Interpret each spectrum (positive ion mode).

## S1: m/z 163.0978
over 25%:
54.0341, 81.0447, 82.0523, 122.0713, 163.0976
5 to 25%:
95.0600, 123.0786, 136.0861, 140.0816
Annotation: Ion formula C8H11N4+; adduct and structure open. Observed at 582 s.
Peak formulas, by exact mass: 163.0976 C8H11N4+ precursor; 136.0861 C7H10N3+ loss of HCN; 123.0786 C6H9N3+•; 122.0713 C6H8N3+ loss of C2H3N; 95.0600 C5H7N2+ loss of C3H4N2; 81.0447 C4H5N2+ loss of C4H6N2; 54.0341 C3H4N+

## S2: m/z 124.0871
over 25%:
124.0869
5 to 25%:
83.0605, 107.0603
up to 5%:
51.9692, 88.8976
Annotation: Ion formula C6H10N3+; adduct and structure open. Observed at 528 s.
Peak formulas, by exact mass: 124.0869 C6H10N3+ precursor; 107.0603 C6H7N2+ loss of NH3; 83.0605 C4H7N2+ loss of C2H3N

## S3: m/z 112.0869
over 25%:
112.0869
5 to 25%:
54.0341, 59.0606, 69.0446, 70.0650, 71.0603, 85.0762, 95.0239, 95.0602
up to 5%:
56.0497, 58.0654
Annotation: Ion formula C5H10N3+; adduct and structure open. Possibly formed in the source. Observed at 540 s.
Peak formulas, by exact mass: 112.0869 C5H10N3+ precursor; 95.0602 C5H7N2+ loss of NH3; 85.0762 C4H9N2+ loss of HCN; 71.0603 C3H7N2+ loss of C2H3N; 70.0650 C4H8N+ loss of CH2N2; 69.0446 C3H5N2+ loss of C2H5N; 59.0606 C2H7N2+ loss of C3H3N; 58.0654 C3H8N+ loss of C2H2N2; 56.0497 C3H6N+ loss of C2H4N2; 54.0341 C3H4N+ loss of C2H6N2

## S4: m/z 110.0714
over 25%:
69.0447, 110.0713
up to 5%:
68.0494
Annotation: Ion formula C5H8N3+; adduct and structure open. Observed at 590 s.
Peak formulas, by exact mass: 110.0713 C5H8N3+ precursor; 69.0447 C3H5N2+ loss of C2H3N; 68.0494 C4H6N+ loss of CH2N2

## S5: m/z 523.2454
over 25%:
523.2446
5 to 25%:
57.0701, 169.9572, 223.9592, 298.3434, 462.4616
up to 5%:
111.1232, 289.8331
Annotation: Not annotated. Observed at 516 s.

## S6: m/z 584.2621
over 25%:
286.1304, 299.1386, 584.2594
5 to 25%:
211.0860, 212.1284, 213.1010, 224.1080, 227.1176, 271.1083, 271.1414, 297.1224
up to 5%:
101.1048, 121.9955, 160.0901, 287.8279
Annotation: No annotation. Observed at 539 s.

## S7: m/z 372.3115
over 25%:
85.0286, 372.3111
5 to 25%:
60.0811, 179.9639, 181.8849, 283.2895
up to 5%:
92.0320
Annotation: Ion formula C21H42NO4+; adduct and structure open. Class: Fatty Acyls. Observed at 390 s.
Peak formulas, by exact mass: 372.3111 C21H42NO4+ precursor; 85.0286 C4H5O2+; 60.0811 C3H10N+

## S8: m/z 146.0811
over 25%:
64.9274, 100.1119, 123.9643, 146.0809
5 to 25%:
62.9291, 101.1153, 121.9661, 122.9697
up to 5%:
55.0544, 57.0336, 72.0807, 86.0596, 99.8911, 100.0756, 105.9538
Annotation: No annotation. Observed at 547 s.

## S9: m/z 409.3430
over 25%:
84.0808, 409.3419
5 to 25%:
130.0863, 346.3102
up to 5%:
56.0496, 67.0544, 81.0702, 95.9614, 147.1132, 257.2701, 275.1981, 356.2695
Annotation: Ion C24H45N2O3+, likely [M+H]+ of C24H44N2O3; structure open. Class: Carboxylic acids and derivatives. Observed at 409 s.
Peak formulas, by exact mass: 409.3419 C24H45N2O3+ precursor; 346.3102 C23H40NO+ loss of CH5NO2; 147.1132 C6H15N2O2+; 130.0863 C6H12NO2+; 84.0808 C5H10N+

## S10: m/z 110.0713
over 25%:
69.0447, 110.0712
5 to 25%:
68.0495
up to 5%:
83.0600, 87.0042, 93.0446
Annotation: Ion formula C5H8N3+; adduct and structure open. Observed at 561 s.
Peak formulas, by exact mass: 110.0712 C5H8N3+ precursor; 93.0446 C5H5N2+ loss of NH3; 83.0600 C4H7N2+ loss of HCN; 69.0447 C3H5N2+ loss of C2H3N; 68.0495 C4H6N+ loss of CH2N2

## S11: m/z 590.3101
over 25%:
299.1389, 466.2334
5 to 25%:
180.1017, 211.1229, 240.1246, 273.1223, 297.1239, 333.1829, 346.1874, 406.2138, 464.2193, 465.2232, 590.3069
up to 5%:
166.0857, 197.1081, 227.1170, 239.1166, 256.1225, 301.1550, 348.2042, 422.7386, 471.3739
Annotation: Unknown. Observed at 438 s.

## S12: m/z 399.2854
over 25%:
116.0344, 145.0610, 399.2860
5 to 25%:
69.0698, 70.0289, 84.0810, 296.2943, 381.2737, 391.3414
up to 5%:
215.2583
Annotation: Ion formula C21H39N2O5+; adduct and structure open. Class: Carboxylic acids and derivatives. Observed at 434 s.
Peak formulas, by exact mass: 399.2860 C21H39N2O5+ precursor; 381.2737 C21H37N2O4+ loss of H2O; 296.2943 C19H38NO+; 145.0610 C5H9N2O3+; 116.0344 C4H6NO3+; 84.0810 C5H10N+; 70.0289 C3H4NO+; 69.0698 C5H9+

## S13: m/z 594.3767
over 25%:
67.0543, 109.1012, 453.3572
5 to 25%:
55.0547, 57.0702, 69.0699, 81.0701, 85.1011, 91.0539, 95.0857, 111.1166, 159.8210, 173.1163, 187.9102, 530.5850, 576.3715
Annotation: Ion formula C29H57NO9P+; adduct and structure open. Class: Glycerophospholipids. Observed at 474 s.
Peak formulas, by exact mass: 453.3572 C27H49O5+; 111.1166 C8H15+; 109.1012 C8H13+; 95.0857 C7H11+; 91.0539 C7H7+; 85.1011 C6H13+; 81.0701 C6H9+; 69.0699 C5H9+; 67.0543 C5H7+; 57.0702 C4H9+; 55.0547 C4H7+

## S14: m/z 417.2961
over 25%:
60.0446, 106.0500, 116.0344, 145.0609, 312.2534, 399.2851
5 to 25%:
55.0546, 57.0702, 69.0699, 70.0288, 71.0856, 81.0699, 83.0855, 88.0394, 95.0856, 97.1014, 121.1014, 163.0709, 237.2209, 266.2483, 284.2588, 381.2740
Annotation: Level 3: related to the [M+H]+ ion of 3-hydroxyhexadecanoyl serine, CCCCCCCCCCCCCC(O)CC(=O)NC(CO)C(=O)O, with +C2H3NO (+57.0215 Da). That gives C21H40N2O6 ([M+H]+). Treat the relationship as a lead only. Observed at 434 s.
Peak formulas, by exact mass: 399.2851 C21H39N2O5+ loss of H2O; 381.2740 C21H37N2O4+ loss of 2 H2O; 237.2209 C16H29O+; 163.0709 C5H11N2O4+; 145.0609 C5H9N2O3+; 121.1014 C9H13+; 106.0500 C3H8NO3+; 97.1014 C7H13+; 95.0856 C7H11+; 88.0394 C3H6NO2+; 83.0855 C6H11+; 81.0699 C6H9+; 71.0856 C5H11+; 69.0699 C5H9+; 60.0446 C2H6NO+; 57.0702 C4H9+; 55.0546 C4H7+

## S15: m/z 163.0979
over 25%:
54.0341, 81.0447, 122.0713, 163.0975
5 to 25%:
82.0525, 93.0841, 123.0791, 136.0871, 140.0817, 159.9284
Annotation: Ion formula C8H11N4+; adduct and structure open. Observed at 539 s.
Peak formulas, by exact mass: 163.0975 C8H11N4+ precursor; 136.0871 C7H10N3+ loss of HCN; 123.0791 C6H9N3+•; 122.0713 C6H8N3+ loss of C2H3N; 81.0447 C4H5N2+ loss of C4H6N2; 54.0341 C3H4N+

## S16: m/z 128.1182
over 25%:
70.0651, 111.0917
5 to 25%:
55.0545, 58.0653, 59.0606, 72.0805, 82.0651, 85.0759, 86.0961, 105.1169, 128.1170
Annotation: Ion C6H14N3+, likely [M+H]+ of C6H13N3; structure open. Observed at 570 s.
Chance of each structure for C6H13N3 [M+H]+: 2-(2-methyl-4,5-dihydroimidazol-1-yl)ethanamine, CC1=NCCN1CCN: 0.23; (2-methyl-1,4,5,6-tetrahydropyrimidin-6-yl)methanamine, CC1=NCCC(CN)N1: 0.06; 2,6-dimethyl-1,4,5,6-tetrahydropyrimidin-4-amine, CC1=NC(N)CC(C)N1: 0.04; not listed: 0.67
Peak formulas, by exact mass: 128.1170 C6H14N3+ precursor; 111.0917 C6H11N2+ loss of NH3; 86.0961 C5H12N+ loss of CH2N2; 85.0759 C4H9N2+ loss of C2H5N; 82.0651 C5H8N+ loss of CH6N2; 72.0805 C4H10N+ loss of C2H4N2; 70.0651 C4H8N+ loss of C2H6N2; 59.0606 C2H7N2+ loss of C4H7N; 58.0653 C3H8N+ loss of C3H6N2; 55.0545 C4H7+ loss of C2H7N3

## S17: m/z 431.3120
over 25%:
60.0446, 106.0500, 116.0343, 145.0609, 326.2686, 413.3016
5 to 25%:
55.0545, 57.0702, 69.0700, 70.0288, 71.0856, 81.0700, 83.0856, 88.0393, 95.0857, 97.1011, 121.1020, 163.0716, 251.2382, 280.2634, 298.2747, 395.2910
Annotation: Ion C22H43N2O6+, likely [M+H]+ of C22H42N2O6; structure open. Class: Carboxylic acids and derivatives. Observed at 454 s.
Chance of each structure for C22H42N2O6 [M+H]+: N-3-hydroxy-13-methyl-hexadecanoyl glycyl-serine, CC(C)CCCCCCCCCCCC(O)CC(=O)NCC(=O)NC(CO)C(=O)O: 0.30; CCCCCCCCCCCCCCC(O)CC(=O)NCC(=O)NC(CO)C(=O)O (in silico): 0.03; CCCC(C)CCCCCCCCCC(O)CC(=O)NCC(=O)NC(CO)C(=O)O: 0.03; not listed: 0.64
Peak formulas, by exact mass: 413.3016 C22H41N2O5+ loss of H2O; 395.2910 C22H39N2O4+ loss of 2 H2O; 326.2686 C19H36NO3+; 298.2747 C18H36NO2+; 280.2634 C18H34NO+; 251.2382 C17H31O+; 163.0716 C5H11N2O4+; 145.0609 C5H9N2O3+; 121.1020 C9H13+; 116.0343 C4H6NO3+; 106.0500 C3H8NO3+; 97.1011 C7H13+; 95.0857 C7H11+; 88.0393 C3H6NO2+; 83.0856 C6H11+; 81.0700 C6H9+; 71.0856 C5H11+; 70.0288 C3H4NO+; 69.0700 C5H9+; 60.0446 C2H6NO+; 57.0702 C4H9+; 55.0545 C4H7+

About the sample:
Sample origin: Mus musculus
Mass spectrometer: Q Exactive
Strain: C57BL/6J
Material: feces
Method: Q Exactive
Dataset: Hyperglycemic Gut Antibiotic Resilience
